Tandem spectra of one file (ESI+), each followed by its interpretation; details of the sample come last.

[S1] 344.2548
70.0659 / 18 <C4H8N+>
72.0824 / 20
84.0811 / 4
86.0974 / 100 <C5H12N+>
87.0996 / 5
110.0715 / 19 <C5H8N3+>
120.0818 / 13
129.1019 / 8
130.0868 / 4 <C6H12NO2+>
132.1018 / 8 <C6H14NO2+>
136.0763 / 7 <C8H10NO+>
147.1121 / 4
183.1482 / 7 <C10H19N2O+>
185.1650 / 71 <C10H21N2O+>
186.1687 / 5
195.0872 / 4
199.1825 / 3
213.1598 / 9 <C11H21N2O2+>
229.1546 / 62 <C11H21N2O3+>
230.1587 / 7
231.1699 / 10 <C11H23N2O3+>
245.1869 / 14 <C12H25N2O3+ (C5H9NO lost)>
Interpretation: Ion C17H34N3O4+, likely [M+H]+ of C17H33N3O4; structure open. Likely class: Polypeptides. RT 3.3 min.

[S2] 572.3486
70.0665 / 5 <C4H8N+>
86.0971 / 8 <C5H12N+>
120.0821 / 5
169.1343 / 9 <C9H17N2O+>
172.1155 / 12 <C9H18NS+>
183.1493 / 7 <C10H19N2O+>
184.0747 / 7
211.1450 / 6 <C11H19N2O2+>
215.1392 / 100 <C10H19N2O3+>
216.1421 / 11
217.1374 / 66 <C10H21N2OS+>
218.1412 / 8
245.1313 / 26
302.1511 / 5
328.2246 / 11 <C16H30N3O4+>
335.2383 / 6
353.2487 / 7
478.2628 / 6
496.2760 / 6
552.2316 / 14
553.2358 / 5
570.2408 / 24
Interpretation: Ion C27H50N5O6S+, likely [M+H]+ of C27H49N5O6S; structure open. RT 4.1 min.

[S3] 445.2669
86.0973 / 100 <C5H12N+>
102.0545 / 19 <C4H8NO2+>
110.0716 / 16 <C5H8N3+>
120.0820 / 16
129.1023 / 18
132.1012 / 39 <C6H14NO2+>
136.0757 / 39 <C8H10NO+>
155.0822 / 22 <C7H11N2O2+>
157.0607 / 21 <C6H9N2O3+>
157.1333 / 32 <C8H17N2O+>
173.0920 / 33 <C7H13N2O3+>
173.1276 / 17 <C8H17N2O2+>
174.0892 / 18
187.1082 / 25 <C8H15N2O3+>
197.1283 / 24 <C10H17N2O2+>
201.0870 / 21 <C8H13N2O4+>
201.1237 / 23 <C9H17N2O3+>
202.0824 / 40 <C7H12N3O4+>
203.1393 / 21 <C9H19N2O3+>
215.1399 / 83 <C10H19N2O3+>
229.1547 / 48 <C11H21N2O3+>
243.1340 / 70 <C11H19N2O4+>
Interpretation: Ion C20H37N4O7+, likely [M+H]+ of C20H36N4O7; structure open. RT 3.1 min.

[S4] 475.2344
113.0249 / 3
129.0694 / 3
131.0846 / 11 <C10H11+>
143.0839 / 6
145.1007 / 26 <C11H13+>
146.1032 / 5
147.1148 / 7
155.0851 / 3
156.0928 / 3
157.1011 / 13 <C12H13+>
171.1166 / 100 <C13H15+>
172.1208 / 18
183.1172 / 17 <C14H15+>
185.1327 / 2
189.1287 / 2
197.1309 / 4
238.1710 / 3
253.1954 / 14 <C19H25+>
254.1992 / 7
299.2013 / 77 <C20H27O2+>
300.2055 / 15
301.2096 / 4
Interpretation: Ion C26H35O8+, likely [M+H]+ of C26H34O8; structure open. RT 4.7 min.

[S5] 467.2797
95.0874 / 5
98.9844 / 20 <H4O4P+>
155.0110 / 78 <C3H8O5P+>
173.0206 / 6 <C3H10O6P+>
211.0282 / 5
229.0498 / 10
239.2376 / 11 <C16H31O+>
313.2766 / 100 <C19H37O3+>
314.2788 / 20
327.2917 / 16 <C20H39O3+>
335.1919 / 5
383.1584 / 5
419.1812 / 28
437.1898 / 30
465.2881 / 6
Interpretation: The ion is C22H44O8P+. Likely class: Glycerophospholipids. RT 6.6 min.

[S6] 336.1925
84.0817 / 3
86.0973 / 63
87.1000 / 3
103.0554 / 4 <C8H7+>
110.0714 / 16
120.0809 / 98
121.0843 / 11
129.1024 / 5
130.0877 / 3
131.0466 / 3
136.0741 / 5
143.1181 / 100 <C7H15N2O+>
144.1213 / 10
149.0573 / 4
159.0924 / 5
164.0694 / 4
166.0869 / 23 <C9H12NO2+>
167.0898 / 3
170.0598 / 3
171.1143 / 4
177.1019 / 3
185.0944 / 3
Interpretation: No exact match. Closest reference: Valylphenylalanine, CC(C)C(N)C(=O)NC(Cc1ccccc1)C(=O)O ([M+H]+ 265.1547), shifted by +71.0371 (+C3H5NO). Likely C17H25N3O4, observed as [M+H]+. Treat the relationship as a lead only. RT 3.5 min.

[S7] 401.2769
70.0659 / 6 <C4H8N+>
72.0823 / 18
84.0812 / 4 <C5H10N+>
86.0974 / 31 <C5H12N+>
103.0531 / 4
110.0707 / 31 <C5H8N3+>
120.0811 / 37
121.0864 / 4
129.1020 / 8
132.1026 / 7 <C6H14NO2+>
136.0741 / 5
143.1179 / 100 <C7H15N2O+>
144.1219 / 10
159.0912 / 14 <C10H11N2+>
166.0617 / 4 <C7H8N3O2+>
171.1131 / 28 <C8H15N2O2+>
172.1157 / 4
175.1200 / 5 <C6H15N4O2+>
185.1649 / 6 <C10H21N2O+>
205.1109 / 4
225.1008 / 4
231.1704 / 16 <C11H23N2O3+>
Interpretation: Ion C19H37N4O5+, likely [M+H]+ of C19H36N4O5; structure open. RT 3.7 min.
Ranked candidates for C19H36N4O5 [M+H]+: 7% CC(C)CC(NC(=O)C(NC(=O)C(CC(C)C)NC(=O)CN)C(C)C)C(=O)O (in silico) | 3% CCC(C)C(NC(=O)C(NC(=O)C(CC(C)C)NC(=O)CN)C(C)C)C(=O)O (in silico) | 90% other

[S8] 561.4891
83.0867 / 33 <C6H11+>
95.0863 / 31 <C7H11+>
97.1022 / 46 <C7H13+>
109.1018 / 40 <C8H13+>
111.1174 / 32 <C8H15+>
119.0855 / 21 <C9H11+>
123.1172 / 28 <C9H15+>
133.1010 / 39 <C10H13+>
135.1170 / 31 <C10H15+>
137.0956 / 21 <C9H13O+>
147.1167 / 28 <C11H15+>
149.1325 / 26 <C11H17+>
151.1118 / 27 <C10H15O+>
161.1331 / 38 <C12H17+>
163.1474 / 30 <C12H19+>
165.1280 / 22 <C11H17O+>
175.1486 / 24 <C13H19+>
179.1432 / 22 <C12H19O+>
245.2271 / 87 <C18H29+>
263.2373 / 100 <C18H31O+>
264.2413 / 22
561.4887 / 60 <precursor>
Interpretation: The ion is C36H65O4+. Likely class: Fatty Acyls. RT 8.1 min.

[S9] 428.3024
85.0283 / 24 <C4H5O2+>
95.0855 / 6 <C7H11+>
121.1015 / 17 <C9H13+>
135.1169 / 14 <C10H15+>
137.0995 / 7
144.1023 / 19 <C7H14NO2+>
145.1004 / 8 <C11H13+>
147.1154 / 9
149.0952 / 7 <C10H13O+>
151.1120 / 11 <C10H15O+>
165.0896 / 6
203.1801 / 10 <C15H23+>
213.1635 / 11 <C16H21+>
221.1920 / 6 <C15H25O+>
231.1785 / 7
249.1852 / 36 <C16H25O2+>
250.1859 / 6
255.2115 / 7
323.2217 / 6 <C19H31O4+>
351.2188 / 11 <C20H31O5+ (C3H11NO lost)>
355.2676 / 6
428.3033 / 100 <precursor>
Interpretation: Level 3: CAR 16:2;O2 | C23H41NO6 | [M+H]+. RT 5.0 min.

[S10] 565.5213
95.0868 / 13 <C7H11+>
97.1019 / 14 <C7H13+>
107.0859 / 9 <C8H11+>
109.1012 / 16 <C8H13+>
111.1165 / 12 <C8H15+>
121.1003 / 22 <C9H13+>
125.0959 / 10 <C8H13O+>
135.1172 / 31 <C10H15+>
139.1124 / 15 <C9H15O+>
149.1332 / 18 <C11H17+>
153.1284 / 11 <C10H17O+>
163.1478 / 16 <C12H19+>
167.1432 / 10 <C11H19O+>
177.1634 / 8 <C13H21+>
191.1791 / 12 <C14H23+>
247.2432 / 43 <C18H31+>
248.2465 / 10
265.2538 / 100 <C18H33O+>
266.2570 / 25
283.2618 / 15 <C18H35O2+>
368.3514 / 25
529.5021 / 18 <C36H65O2+ (2 H2O lost)>
Interpretation: The ion is C36H69O4+. Likely class: Fatty Acyls. RT 8.6 min.

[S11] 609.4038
141.0184 / 3
151.0759 / 100 <C9H11O2+>
152.0792 / 11
165.0919 / 14 <C10H13O2+>
166.0948 / 5
175.0765 / 25 <C11H11O2+>
176.0813 / 3
177.0922 / 3
191.1078 / 17 <C12H15O2+>
192.1116 / 4
205.1233 / 8 <C13H17O2+>
216.0781 / 4
217.0865 / 18 <C13H13O3+>
218.0907 / 2
247.0972 / 8 <C14H15O4+>
291.0887 / 10 <C15H15O6+>
415.3601 / 4 <C28H47O2+>
480.3658 / 3
498.3741 / 12 <C32H50O4+•>
499.3783 / 5
Interpretation: Ion C34H57O9+, likely [M+H]+ of C34H56O9; structure open. Likely class: Prenol lipids. RT 7.4 min.

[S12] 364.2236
70.0666 / 29
72.0822 / 31
86.0971 / 44 <C5H12N+>
110.0717 / 52 <C5H8N3+>
120.0805 / 100
121.0824 / 13
129.1020 / 30
136.0757 / 15 <C8H10NO+>
141.1011 / 12
143.1186 / 24 <C7H15N2O+>
155.0811 / 23 <C7H11N2O2+>
156.1023 / 12 <C8H14NO2+>
158.0973 / 34 <C11H12N+>
166.0862 / 24 <C9H12NO2+>
171.1492 / 49 <C9H19N2O+>
175.1187 / 29
201.1248 / 22 <C9H17N2O3+>
203.1220 / 32
207.1137 / 34 <C11H15N2O2+>
215.1381 / 40 <C10H19N2O3+>
255.1445 / 40
272.1722 / 24
Interpretation: Ion C19H30N3O4+, likely [M+H]+ of C19H29N3O4; structure open. RT 3.2 min.
Ranked candidates for C19H29N3O4 [M+H]+: 29% Val-Val-Phe, CC(C)C(N)C(=O)NC(C(=O)NC(Cc1ccccc1)C(=O)O)C(C)C | 71% other

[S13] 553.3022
147.1157 / 3
149.1322 / 3 <C11H17+>
161.1318 / 3 <C12H17+>
163.1477 / 3 <C12H19+>
181.1238 / 4 <C11H17O2+>
215.1797 / 3 <C16H23+>
233.1540 / 4 <C15H21O2+>
247.1699 / 3 <C16H23O2+>
261.1868 / 3 <C17H25O2+>
281.2252 / 3 <C21H29+>
283.2424 / 6 <C21H31+>
307.2417 / 4 <C23H31+>
323.2387 / 9 <C23H31O+>
325.2546 / 19 <C23H33O+>
326.2589 / 3
341.2488 / 23 <C23H33O2+>
342.2514 / 8
343.2649 / 100 <C23H35O2+>
344.2687 / 19
359.2587 / 9 <C23H35O3+>
360.2648 / 3
361.2750 / 6
Interpretation: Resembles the [M+H-H2O]+ spectrum of a known compound (CC(CC(=O)O)C1CCC2C3C(O)CC4CC(OC5OC(C(=O)O)C(O)C(O)C5O)CCC4(C)C3CCC12C, m/z 537.3058); the precursor differs by +O. That gives C29H45O10+. Treat the relationship as a lead only. RT 5.0 min.

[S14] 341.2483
105.0715 / 16
107.0855 / 27 <C8H11+>
119.0858 / 36 <C9H11+>
131.0863 / 16 <C10H11+>
133.1028 / 22
145.1007 / 21 <C11H13+>
147.1172 / 30 <C11H15+>
157.1014 / 15 <C12H13+>
159.1169 / 30 <C12H15+>
171.1176 / 69 <C13H15+>
173.1322 / 48 <C13H17+>
185.1332 / 38 <C14H17+>
187.1479 / 21 <C14H19+>
197.1326 / 23 <C15H17+>
199.1489 / 34 <C15H19+>
213.1641 / 28 <C16H21+>
231.1371 / 18 <C15H19O2+>
233.1531 / 15 <C15H21O2+>
239.1801 / 22 <C18H23+>
254.2045 / 23 <C19H26+•>
281.2277 / 40 <C21H29+ (C2H4O2 lost)>
341.2480 / 100 <precursor>
Interpretation: The ion is C23H33O2+. Likely class: Steroids and steroid derivatives. RT 4.9 min.

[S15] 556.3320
126.0228 / 40 <C2H8NO3S+>
145.1002 / 17 <C11H13+>
159.1178 / 21 <C12H15+>
161.1329 / 16 <C12H17+>
173.1319 / 17 <C13H17+>
211.1478 / 25 <C16H19+>
213.1643 / 19 <C16H21+>
253.1962 / 40 <C19H25+>
269.1912 / 57 <C19H25O+>
349.2903 / 40
367.3008 / 44
368.3057 / 17
377.2856 / 100
378.2894 / 31
395.2968 / 89
396.2993 / 28
502.3018 / 90 <C29H44NO4S+ (3 H2O lost)>
503.3045 / 50
504.3125 / 30
520.3110 / 66 <C29H46NO5S+ (2 H2O lost)>
521.3148 / 26
554.2472 / 42
Interpretation: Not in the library, but it fragments like a known compound (CC(C=CC(=O)NCCS(=O)(=O)O)C1CCC2C3C(O)C(O)C4CC(O)CCC4(C)C3CCC12C) offset by +42.0470 = +C3H6. Formula C29H49NO7S, [M+H]+. Treat the relationship as a lead only. RT 4.6 min.

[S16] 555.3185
135.1173 / 3
147.1167 / 4
149.1326 / 6 <C11H17+>
161.1323 / 4 <C12H17+>
163.1494 / 6 <C12H19+>
175.1484 / 3
181.1226 / 3
193.1223 / 4
201.1644 / 3
207.1374 / 3
215.1799 / 5 <C16H23+>
233.1533 / 6 <C15H21O2+>
247.1674 / 4
261.1861 / 3
283.2438 / 7 <C21H31+>
307.2423 / 5
325.2544 / 18 <C23H33O+>
326.2563 / 5
343.2644 / 100 <C23H35O2+>
344.2674 / 26
345.2669 / 3
361.2727 / 3
Interpretation: [M+H]+ of C29H46O10: CC(CC(=O)O)C1CCC2C3C(O)CC4CC(OC5OC(C(=O)O)C(O)C(O)C5O)CCC4(C)C3CCC12C, or an isomer much like it. Likely class: Steroids and steroid derivatives. RT 5.1 min.
Ranked candidates for C29H46O10 [M+H]+: 44% CC(CC(=O)O)C1CCC2C3C(O)CC4CC(OC5OC(C(=O)O)C(O)C(O)C5O)CCC4(C)C3CCC12C | 6% CC(CC(=O)OC1OC(C(=O)O)C(O)C(O)C1O)C1CCC2C3C(O)CC4CC(O)CCC4(C)C3CCC12C | 5% CC(CC(=O)O)C1CCC2C3CCC4CC(OC5OC(C(=O)O)C(O)C(O)C5O)CCC4(C)C3CC(O)C12C (in silico) | 45% other

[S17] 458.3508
85.0291 / 20 <C4H5O2+>
95.0871 / 5
107.0859 / 5 <C8H11+>
121.1032 / 4
123.1166 / 4 <C9H15+>
125.0960 / 5 <C8H13O+>
135.1179 / 7 <C10H15+>
144.1025 / 11 <C7H14NO2+>
163.1491 / 4 <C12H19+>
165.0945 / 5
193.1223 / 4 <C12H17O2+>
315.2544 / 20 <C18H35O4+>
316.2605 / 9
353.2717 / 7
354.2764 / 4
381.2646 / 6 <C22H37O5+ (C3H11NO lost)>
458.3508 / 100 <precursor>
Interpretation: [M+H]+ of CAR 18:1;O2, C25H47NO6 (rule-based lipid annotation). RT 5.8 min.

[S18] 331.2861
81.0717 / 25
85.1016 / 35 <C6H13+>
93.0712 / 36 <C7H9+>
95.0864 / 100 <C7H11+>
105.0710 / 32 <C8H9+>
107.0864 / 25 <C8H11+>
109.1022 / 54 <C8H13+>
117.0713 / 33
119.0848 / 32 <C9H11+>
121.1005 / 25 <C9H13+>
123.1170 / 25 <C9H15+>
131.0858 / 58 <C10H11+>
133.1017 / 32 <C10H13+>
135.1199 / 23
143.0855 / 22
145.1011 / 39 <C11H13+>
147.1161 / 31 <C11H15+>
159.1173 / 32 <C12H15+>
161.1314 / 31
239.2385 / 26 <C16H31O+ (C3H8O3 lost)>
313.2789 / 26
329.2467 / 36
Interpretation: Ion C19H39O4+, likely [M+H]+ of C19H38O4; structure open. RT 8.0 min.

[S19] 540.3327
95.0883 / 4
98.9853 / 7 <H4O4P+>
106.0504 / 5 <C3H8NO3+>
155.0105 / 14 <C3H8O5P+>
281.2814 / 4
355.3228 / 100 <C22H43O3+>
356.3263 / 28
357.3316 / 7
368.3150 / 10 <C22H42NO3+>
435.2860 / 4
537.2617 / 4
538.2522 / 4
Interpretation: The ion is C25H51NO9P+. Likely class: Glycerophospholipids. RT 7.3 min.

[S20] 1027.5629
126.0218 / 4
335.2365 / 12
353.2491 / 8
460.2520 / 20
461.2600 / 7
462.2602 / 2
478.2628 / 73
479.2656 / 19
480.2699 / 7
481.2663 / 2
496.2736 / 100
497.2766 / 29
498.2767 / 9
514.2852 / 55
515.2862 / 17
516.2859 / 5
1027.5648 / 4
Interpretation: The ion is C52H87N2O14S2+. Likely class: Steroids and steroid derivatives. RT 4.1 min.

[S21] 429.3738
135.0800 / 4
137.0960 / 5 <C9H13O+>
149.0954 / 8 <C10H13O+>
159.1168 / 2
163.1116 / 9 <C11H15O+>
164.0835 / 16 <C10H12O2+•>
165.0907 / 100 <C10H13O2+>
166.0949 / 9
175.1128 / 3
177.0916 / 12 <C11H13O2+>
191.1064 / 10 <C12H15O2+>
201.1281 / 2
205.1216 / 15 <C13H17O2+>
219.1375 / 5 <C14H19O2+>
233.1541 / 3
429.3753 / 9 <precursor>
Interpretation: Ion C29H49O2+, likely [M+H]+ of C29H48O2; structure open. Likely class: Prenol lipids. RT 10.7 min.
Ranked candidates for C29H48O2 [M+H]+: 30% C=C(C)CCCC(C)CCCC(C)CCCC1(C)CCc2c(C)c(O)c(C)c(C)c2O1 | 3% C=C(C)C(CCC(C)CCCC(C)C)CCC1(C)CCc2c(C)c(O)c(C)c(C)c2O1 | 67% other

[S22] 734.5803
252.2674 / 4 <C17H34N+>
264.2688 / 24 <C18H34N+>
265.2568 / 10
266.2572 / 2
272.2595 / 9 <C16H34NO2+>
282.2798 / 63 <C18H36NO+>
283.2825 / 13
300.2907 / 27 <C18H38NO2+>
301.2939 / 6
314.2704 / 5 <C18H36NO3+>
318.3004 / 5 <C18H40NO3+>
518.4925 / 5
536.5051 / 23 <C34H66NO3+>
537.5087 / 8
554.5167 / 100 <C34H68NO4+>
555.5192 / 40
556.5203 / 7
572.5256 / 38 <C34H70NO5+>
573.5295 / 17
574.5312 / 3
Interpretation: Ion C40H80NO10+, likely [M+H]+ of C40H79NO10; structure open. Likely class: Sphingolipids. RT 9.4 min.

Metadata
Species: Mus musculus
Acquired on: impact
Preparation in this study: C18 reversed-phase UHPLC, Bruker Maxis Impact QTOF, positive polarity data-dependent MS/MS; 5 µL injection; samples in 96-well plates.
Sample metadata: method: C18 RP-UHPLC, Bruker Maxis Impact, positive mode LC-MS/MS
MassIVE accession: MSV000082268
